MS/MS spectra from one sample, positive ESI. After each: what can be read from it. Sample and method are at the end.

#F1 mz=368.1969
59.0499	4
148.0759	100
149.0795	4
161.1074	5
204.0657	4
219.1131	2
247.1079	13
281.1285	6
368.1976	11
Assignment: The ion is C21H26N3O3+. Eluted at 8.8 min.

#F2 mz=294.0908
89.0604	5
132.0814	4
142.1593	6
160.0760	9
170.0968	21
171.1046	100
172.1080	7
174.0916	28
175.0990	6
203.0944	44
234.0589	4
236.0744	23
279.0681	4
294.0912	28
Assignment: Assigned ions: 236.0744 C12H14NO2S+, 234.0589 C12H12NO2S+, 174.0916 C11H12NO+, 170.0968 C12H12N+, 160.0760 C10H10NO+, 132.0814 C9H10N+. Ion C13H16N3O3S+, likely [M+H]+ of C13H15N3O3S; structure open. Likely class: Naphthalenes. Eluted at 8.8 min.
Chance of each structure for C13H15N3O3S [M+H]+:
  CN(C)c1cccc2c(S(=O)(=O)NNC=O)cccc12 (in silico): 0.13
  not listed: 0.87

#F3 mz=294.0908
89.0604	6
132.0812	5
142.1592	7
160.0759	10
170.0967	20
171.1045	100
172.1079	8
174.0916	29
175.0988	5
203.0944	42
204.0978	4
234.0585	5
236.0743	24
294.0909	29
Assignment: Fragment formulas: 236.0743 C12H14NO2S+, 174.0916 C11H12NO+, 170.0967 C12H12N+. Ion C13H16N3O3S+, likely [M+H]+ of C13H15N3O3S; structure open. Likely class: Naphthalenes. Eluted at 8.8 min.
Chance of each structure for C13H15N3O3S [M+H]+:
  CN(C)c1cccc2c(S(=O)(=O)NNC=O)cccc12 (in silico): 0.13
  not listed: 0.87

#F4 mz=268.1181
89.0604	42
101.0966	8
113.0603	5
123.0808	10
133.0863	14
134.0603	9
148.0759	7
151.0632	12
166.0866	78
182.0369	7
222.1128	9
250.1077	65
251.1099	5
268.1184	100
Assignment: The ion is C13H18NO5+. Eluted at 8.8 min.

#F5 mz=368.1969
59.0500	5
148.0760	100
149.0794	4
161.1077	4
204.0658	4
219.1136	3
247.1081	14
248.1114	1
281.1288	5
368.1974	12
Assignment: The ion is C21H26N3O3+. Eluted at 8.8 min.

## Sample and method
Source given for the study: environmental samples
Method: hydroxyl derivatization
Study: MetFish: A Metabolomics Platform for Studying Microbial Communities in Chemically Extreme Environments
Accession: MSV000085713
